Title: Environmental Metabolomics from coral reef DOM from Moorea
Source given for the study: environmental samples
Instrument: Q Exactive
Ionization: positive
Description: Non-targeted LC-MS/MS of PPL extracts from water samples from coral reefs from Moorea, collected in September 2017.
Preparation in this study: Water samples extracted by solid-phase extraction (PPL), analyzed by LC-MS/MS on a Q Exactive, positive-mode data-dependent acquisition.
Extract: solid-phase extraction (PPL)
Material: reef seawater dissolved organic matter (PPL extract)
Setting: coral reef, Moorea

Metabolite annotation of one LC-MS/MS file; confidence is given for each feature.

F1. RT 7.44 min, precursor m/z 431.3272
84.081 3 C5H10N+
93.070 6 C7H9+
105.070 5 C8H9+
107.086 10 C8H11+
119.086 5 C9H11+
121.101 3 C9H13+
133.101 4 C10H13+
135.117 8 C10H15+
152.144 4 C10H18N+
161.096 4 C11H13O+
161.133 8 C12H17+
163.112 3 C11H15O+
180.139 3 C11H18NO+
185.132 3 C14H17+
203.143 8 C14H19O+
210.149 16 C12H20NO2+
212.165 11 C12H22NO2+
431.328 100 precursor
Result: Ion C26H43N2O3+, likely [M+H]+ of C26H42N2O3; structure open.

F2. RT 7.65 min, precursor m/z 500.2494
99.044 76 C5H7O2+
109.065 39 C7H9O+
117.091 100 C6H13O2+
175.133 45 C9H19O3+
313.143 38
327.159 54
341.139 42
345.170 38
355.155 45 C21H23O5+ loss of C3H15NO5
373.165 62 C21H25O6+ loss of C3H13NO4
387.184 59
401.157 41
405.197 47
415.176 55 C23H27O7+ loss of CH11NO3
433.188 85
447.347 48
451.202 66
465.224 42
Result: Ion C24H38NO10+, likely [M+NH4]+ of C24H34O10; structure open.

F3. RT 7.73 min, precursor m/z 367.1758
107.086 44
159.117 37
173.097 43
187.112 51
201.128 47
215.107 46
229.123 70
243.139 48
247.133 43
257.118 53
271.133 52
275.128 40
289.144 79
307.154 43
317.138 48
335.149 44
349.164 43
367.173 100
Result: Not annotated.

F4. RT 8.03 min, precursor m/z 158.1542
81.070 1
85.028 1
88.076 29 C4H10NO+ loss of C5H10
95.086 2 C7H11+ loss of C2H9NO
97.008 5
98.024 1
98.060 1
100.076 1
102.056 1
102.091 13 C5H12NO+ loss of C4H8
106.992 3
112.076 1
116.107 2 C6H14NO+ loss of C3H6
121.101 1
125.003 9
158.154 100 precursor
Result: Ion C9H20NO+, likely [M+H]+ of C9H19NO; structure open.
Structure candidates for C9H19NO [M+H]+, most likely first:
  Nonanamide, CCCCCCCCC(N)=O 30%
  something else 70%

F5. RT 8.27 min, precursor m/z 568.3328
81.070 7 C6H9+
87.044 5 C4H7O2+
89.060 25 C4H9O2+
95.049 2
99.044 100 C5H7O2+
99.080 5 C6H11O+
105.070 2
119.086 2
121.101 2
133.086 33 C6H13O3+
135.081 2
143.070 4
143.107 2
231.121 3
231.159 5 C12H23O4+
303.181 14 C15H27O6+
401.217 10
447.345 3
Result: Ion C26H50NO12+, likely [M+NH4]+ of C26H46O12; structure open.

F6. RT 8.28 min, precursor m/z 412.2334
257.118 54
257.154 46
285.148 48 C18H21O3+ loss of C3H13NO4
289.143 46
299.164 66 C19H23O3+ loss of C2H11NO4
303.123 55
313.143 51
317.138 63 C18H21O5+ loss of C3H13NO2
317.175 81 C19H25O4+ loss of C2H9NO3
327.159 56 C20H23O4+ loss of CH11NO3
331.153 50
335.149 64 C18H23O6+ loss of C3H11NO
345.133 52
345.170 98 C20H25O5+ loss of CH9NO2
363.143 80
363.181 90 C20H27O6+ loss of CH7NO
377.196 100 C21H29O6+ loss of H2O + NH3
395.164 62
Result: Ion C21H34NO7+, likely [M+NH4]+ of C21H30O7; structure open.

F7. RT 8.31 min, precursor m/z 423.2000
107.085 29 C8H11+
135.081 37 C9H11O+
179.107 32 C11H15O2+
197.133 32 C15H17+
211.113 35 C15H15O+
225.129 33 C16H17O+ loss of C6H14O7
229.123 28 C15H17O2+ loss of C7H14O6
243.138 29 C16H19O2+ loss of C6H12O6
271.133 30 C17H19O3+ loss of C5H12O5
285.148 38 C18H21O3+ loss of C4H10O5
313.144 38 C19H21O4+ loss of C3H10O4
327.160 32 C20H23O4+ loss of C2H8O4
331.154 31 C19H23O5+ loss of C3H8O3
345.171 37 C20H25O5+ loss of C2H6O3
373.165 29 C21H25O6+ loss of CH6O2
391.176 38 C21H27O7+ loss of CH4O
405.188 31
423.204 100 precursor
Result: Ion C22H31O8+, likely [M+H]+ of C22H30O8; structure open.

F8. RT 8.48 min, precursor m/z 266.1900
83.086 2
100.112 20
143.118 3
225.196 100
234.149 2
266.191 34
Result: Unknown.

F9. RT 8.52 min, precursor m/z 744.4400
81.070 4
87.044 4 C4H7O2+
89.060 20 C4H9O2+
99.044 100 C5H7O2+
99.081 3
133.086 16 C6H13O3+
143.071 3
143.107 2
177.112 2
357.191 5 C18H29O7+
Result: Ion C34H66NO16+, likely [M+NH4]+ of C34H62O16; structure open.

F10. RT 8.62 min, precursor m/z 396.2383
121.101 13 C9H13+
159.117 14 C12H15+
201.128 9 C14H17O+ loss of C7H17NO5
221.154 20 C14H21O2+ loss of C7H13NO4
229.123 12
245.154 13 C16H21O2+ loss of C5H13NO4
247.133 10 C15H19O3+ loss of C6H15NO3
269.154 8 C18H21O2+ loss of C3H13NO4
287.164 11 C18H23O3+ loss of C3H11NO3
301.143 12 C18H21O4+ loss of C3H13NO2
301.180 10 C19H25O3+ loss of C2H9NO3
329.138 8
329.175 12 C20H25O4+ loss of CH9NO2
347.149 10
347.186 100 C20H27O5+ loss of CH7NO
361.164 9
361.202 10 C21H29O5+ loss of H2O + NH3
379.173 14
Result: Ion C21H34NO6+, likely [M+NH4]+ of C21H30O6; structure open.

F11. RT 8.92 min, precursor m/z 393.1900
105.070 15 C8H9+
107.086 14 C8H11+
119.086 14 C9H11+
121.101 15 C9H13+
133.101 16 C10H13+
171.118 15 C13H15+
241.124 16 C16H17O2+ loss of C5H12O5
255.138 20 C17H19O2+ loss of C4H10O5
269.155 14 C18H21O2+ loss of C3H8O5
273.150 19 C17H21O3+ loss of C4H8O4
283.134 18 C18H19O3+ loss of C3H10O4
301.144 23 C18H21O4+ loss of C3H8O3
315.160 17 C19H23O4+ loss of C2H6O3
333.169 15
343.156 16
361.166 18 C20H25O6+ loss of CH4O
375.222 15
393.190 100 precursor
Result: Composition C21H29O7+; not identified further.

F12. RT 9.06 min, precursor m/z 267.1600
105.070 9 C8H9+ loss of C7H14O4
107.086 10 C8H11+ loss of C7H12O4
119.086 12 C9H11+ loss of C6H12O4
121.101 12 C9H13+ loss of C6H10O4
133.102 11 C10H13+ loss of C5H10O4
142.123 9
147.117 17 C11H15+ loss of C4H8O4
161.133 21 C12H17+ loss of C3H6O4
171.117 9
175.112 12 C12H15O+ loss of C3H8O3
189.128 28 C13H17O+ loss of C2H6O3
207.138 61 C13H19O2+ loss of C2H4O2
217.123 20 C14H17O2+ loss of CH6O2
221.153 9
235.133 100 C14H19O3+ loss of CH4O
249.149 14 C15H21O3+ loss of H2O
253.143 12
267.159 34 precursor
Result: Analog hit: Methyl jasmonate | CCC=CCC1C(=O)CCC1CC(=O)OC | [M+H]+ | delta +42.0106 | +C2H2O. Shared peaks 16, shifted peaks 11. Likely C15H22O4, observed as [M+H]+. The link is tentative.
